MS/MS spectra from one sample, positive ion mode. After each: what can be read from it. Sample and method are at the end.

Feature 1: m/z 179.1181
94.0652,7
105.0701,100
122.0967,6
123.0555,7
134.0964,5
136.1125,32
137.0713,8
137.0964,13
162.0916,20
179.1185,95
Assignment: Assigned ions: 162.0916 C10H12NO+, 136.1125 C9H14N+, 105.0701 C8H9+. Composition C10H15N2O+; not identified further. Retention 183 s.

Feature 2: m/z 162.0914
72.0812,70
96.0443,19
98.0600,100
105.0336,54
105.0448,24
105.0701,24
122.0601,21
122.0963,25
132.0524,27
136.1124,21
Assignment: Peaks explained: 105.0701 C8H9+, 105.0336 C7H5O+, 98.0600 C5H8NO+. Composition C10H12NO+; not identified further. Retention 183 s.

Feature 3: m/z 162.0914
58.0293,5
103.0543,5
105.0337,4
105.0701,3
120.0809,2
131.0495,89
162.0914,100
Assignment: Composition C10H12NO+; not identified further. Retention 183 s.

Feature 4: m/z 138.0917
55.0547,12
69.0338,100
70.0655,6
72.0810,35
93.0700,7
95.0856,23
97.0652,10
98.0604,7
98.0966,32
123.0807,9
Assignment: Composition C8H12NO+; not identified further. Retention 184 s.

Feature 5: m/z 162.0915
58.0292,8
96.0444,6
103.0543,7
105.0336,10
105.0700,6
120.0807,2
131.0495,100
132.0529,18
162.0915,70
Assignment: Composition C10H12NO+; not identified further. Retention 184 s.

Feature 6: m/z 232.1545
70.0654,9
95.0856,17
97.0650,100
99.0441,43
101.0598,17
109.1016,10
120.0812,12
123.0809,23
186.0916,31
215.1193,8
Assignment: Main product ions: 123.0809 C8H11O+, 99.0441 C5H7O2+, 97.0650 C6H9O+. Ion C11H22NO4+, likely [M+NH4]+ of C11H18O4; structure open. Retention 185 s.

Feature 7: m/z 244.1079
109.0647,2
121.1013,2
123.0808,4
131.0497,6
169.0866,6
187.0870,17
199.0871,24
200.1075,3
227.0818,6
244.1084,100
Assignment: Assigned ions: 199.0871 C12H11N2O+, 187.0870 C11H11N2O+. Best formula C13H13N3O2 as [M+H]+; not identified further. Retention 185 s.

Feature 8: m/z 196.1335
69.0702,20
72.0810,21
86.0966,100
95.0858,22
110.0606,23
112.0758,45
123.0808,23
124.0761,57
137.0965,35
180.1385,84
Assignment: Fragments: 137.0965 C9H13O+, 124.0761 C7H10NO+, 112.0758 C6H10NO+, 86.0966 C5H12N+. Ion formula probably C11H18NO2+. Retention 186 s.

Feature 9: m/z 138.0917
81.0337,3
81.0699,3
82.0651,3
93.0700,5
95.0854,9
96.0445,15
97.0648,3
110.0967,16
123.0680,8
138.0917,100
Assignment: Composition C8H12NO+; not identified further. Retention 186 s.

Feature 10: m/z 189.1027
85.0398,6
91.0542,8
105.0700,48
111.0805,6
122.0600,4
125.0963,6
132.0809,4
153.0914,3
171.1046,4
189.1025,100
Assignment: Assigned ions: 111.0805 C7H11O+, 105.0700 C8H9+, 91.0542 C7H7+. Composition C11H13N2O+; not identified further. Retention 187 s.

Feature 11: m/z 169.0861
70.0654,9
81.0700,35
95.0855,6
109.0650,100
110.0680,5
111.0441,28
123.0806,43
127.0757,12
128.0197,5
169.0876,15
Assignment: Fragments: 127.0757 C7H11O2+, 123.0806 C8H11O+, 111.0441 C6H7O2+, 109.0650 C7H9O+, 95.0855 C7H11+, 81.0700 C6H9+. Composition C9H13O3+; not identified further. Retention 187 s.

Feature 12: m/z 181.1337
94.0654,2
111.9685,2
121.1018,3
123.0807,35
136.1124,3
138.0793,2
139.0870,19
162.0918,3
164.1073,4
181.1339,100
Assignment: Fragment formulas: 164.1073 C10H14NO+, 139.0870 C7H11N2O+, 123.0807 C8H11O+. Composition C10H17N2O+; not identified further. Retention 188 s.

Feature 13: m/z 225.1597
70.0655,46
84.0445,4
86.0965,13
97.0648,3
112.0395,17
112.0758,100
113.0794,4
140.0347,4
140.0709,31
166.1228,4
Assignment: Fragments: 140.0709 C7H10NO2+, 112.0758 C6H10NO+, 112.0395 C5H6NO2+, 86.0965 C5H12N+, 84.0445 C4H6NO+, 70.0655 C4H8N+. Composition C12H21N2O2+; not identified further. Retention 189 s.

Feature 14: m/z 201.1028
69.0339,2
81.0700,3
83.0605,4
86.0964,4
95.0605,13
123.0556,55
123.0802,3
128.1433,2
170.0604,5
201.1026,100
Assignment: Composition C12H13N2O+; not identified further. Retention 189 s.

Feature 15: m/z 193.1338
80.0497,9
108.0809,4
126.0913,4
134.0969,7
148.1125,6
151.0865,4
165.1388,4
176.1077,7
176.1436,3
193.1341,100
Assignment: Composition C11H17N2O+; not identified further. Retention 189 s.

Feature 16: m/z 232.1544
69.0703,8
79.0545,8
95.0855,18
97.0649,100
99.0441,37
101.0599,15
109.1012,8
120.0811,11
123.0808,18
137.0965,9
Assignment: Main product ions: 137.0965 C9H13O+, 123.0808 C8H11O+, 101.0599 C5H9O2+, 99.0441 C5H7O2+, 97.0649 C6H9O+, 95.0855 C7H11+. Composition C11H22NO4+; not identified further. Retention 190 s.

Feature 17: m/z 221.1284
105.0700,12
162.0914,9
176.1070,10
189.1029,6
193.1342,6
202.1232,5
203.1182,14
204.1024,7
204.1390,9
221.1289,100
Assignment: Fragment formulas: 204.1024 C12H14NO2+, 203.1182 C12H15N2O+, 193.1342 C11H17N2O+, 176.1070 C11H14NO+, 162.0914 C10H12NO+, 105.0700 C8H9+. Composition C12H17N2O2+; not identified further. Retention 190 s.

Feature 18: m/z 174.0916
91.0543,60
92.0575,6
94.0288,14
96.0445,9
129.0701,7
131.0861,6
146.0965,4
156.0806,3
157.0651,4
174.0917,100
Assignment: Peaks explained: 94.0288 C5H4NO+, 91.0543 C7H7+. Composition C11H12NO+; not identified further. Retention 193 s.

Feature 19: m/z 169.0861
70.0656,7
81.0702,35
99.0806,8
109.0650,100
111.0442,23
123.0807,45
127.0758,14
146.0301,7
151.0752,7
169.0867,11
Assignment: Fragments: 123.0807 C8H11O+, 111.0442 C6H7O2+, 109.0650 C7H9O+, 81.0702 C6H9+. Composition C9H13O3+; not identified further. Retention 193 s.

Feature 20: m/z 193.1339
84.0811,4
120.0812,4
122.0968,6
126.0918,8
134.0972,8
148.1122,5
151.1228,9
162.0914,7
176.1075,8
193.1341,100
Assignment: Ion formula probably C11H17N2O+. Retention 194 s.

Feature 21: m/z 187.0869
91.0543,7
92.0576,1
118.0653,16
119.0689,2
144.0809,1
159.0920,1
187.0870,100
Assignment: Fragments: 159.0920 C10H11N2+, 144.0809 C10H10N+, 118.0653 C8H8N+, 91.0543 C7H7+. Ion C11H11N2O+, likely [M+H]+ of C11H10N2O; structure open. Retention 195 s.
Structure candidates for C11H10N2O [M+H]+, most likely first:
  4-benzylidene-2-methyl-1H-imidazol-5-one, CC1=NC(=Cc2ccccc2)C(=O)N1: 28%
  not listed: 72%

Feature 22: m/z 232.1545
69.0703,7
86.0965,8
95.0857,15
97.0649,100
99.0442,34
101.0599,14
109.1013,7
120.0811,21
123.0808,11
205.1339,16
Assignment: Composition C11H22NO4+; not identified further. Retention 196 s.

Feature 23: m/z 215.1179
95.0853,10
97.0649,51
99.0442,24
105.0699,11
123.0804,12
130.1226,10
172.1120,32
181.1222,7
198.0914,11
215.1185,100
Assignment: Ion C13H15N2O+, likely [M+H]+ of C13H14N2O; structure open. Retention 196 s.

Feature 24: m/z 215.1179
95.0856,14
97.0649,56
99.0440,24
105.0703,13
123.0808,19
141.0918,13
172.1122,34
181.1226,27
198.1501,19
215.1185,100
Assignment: Ion C13H15N2O+, likely [M+H]+ of C13H14N2O; structure open. Retention 196 s.

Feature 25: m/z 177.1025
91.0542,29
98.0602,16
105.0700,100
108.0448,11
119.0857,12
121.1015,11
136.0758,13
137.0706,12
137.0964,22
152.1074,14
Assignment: Fragment formulas: 137.0964 C9H13O+, 136.0758 C8H10NO+, 119.0857 C9H11+, 105.0700 C8H9+, 98.0602 C5H8NO+, 91.0542 C7H7+. Composition C10H13N2O+; not identified further. Retention 196 s.

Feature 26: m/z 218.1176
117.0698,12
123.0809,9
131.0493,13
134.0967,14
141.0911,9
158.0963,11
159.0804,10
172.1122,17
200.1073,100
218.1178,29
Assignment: Ion C13H16NO2+, likely [M+H]+ of C13H15NO2; structure open. Retention 196 s.

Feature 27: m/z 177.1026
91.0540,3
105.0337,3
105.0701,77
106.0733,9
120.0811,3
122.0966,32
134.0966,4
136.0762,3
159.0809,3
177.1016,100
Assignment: Fragment formulas: 136.0762 C8H10NO+, 134.0966 C9H12N+, 122.0966 C8H12N+, 105.0701 C8H9+. Composition C10H13N2O+; not identified further. Retention 197 s.

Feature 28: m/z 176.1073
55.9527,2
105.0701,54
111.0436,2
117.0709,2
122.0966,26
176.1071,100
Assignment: Fragments: 122.0966 C8H12N+, 117.0709 C9H9+, 105.0701 C8H9+. Ion C11H14NO+, likely [M+H]+ of C11H13NO; structure open. Retention 197 s.
Structure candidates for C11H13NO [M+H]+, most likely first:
  C3 1 N-Acyl 2-phenylethylamine, C=CC(=O)NCCc1ccccc1: 31%
  not listed: 69%

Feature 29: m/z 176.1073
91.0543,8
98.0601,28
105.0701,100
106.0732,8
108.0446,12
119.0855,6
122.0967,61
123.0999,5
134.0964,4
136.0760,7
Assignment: Ion C11H14NO+, likely [M+H]+ of C11H13NO; structure open. Retention 197 s.
Structure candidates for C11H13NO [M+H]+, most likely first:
  C3 1 N-Acyl 2-phenylethylamine, C=CC(=O)NCCc1ccccc1: 13%
  not listed: 87%

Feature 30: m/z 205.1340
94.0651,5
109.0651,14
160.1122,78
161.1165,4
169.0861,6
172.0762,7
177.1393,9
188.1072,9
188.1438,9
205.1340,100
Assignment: Peaks explained: 188.1072 C12H14NO+, 160.1122 C11H14N+, 109.0651 C7H9O+. Composition C12H17N2O+; not identified further. Retention 197 s.

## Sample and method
Organism: Homo sapiens
Mass spectrometer: Q Exactive
Treatment: hydrogen peroxide bleaching
Material: tooth crown (enamel and dentin)
Method: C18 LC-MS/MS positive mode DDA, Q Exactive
Study: phase 3 300 human teeth samples
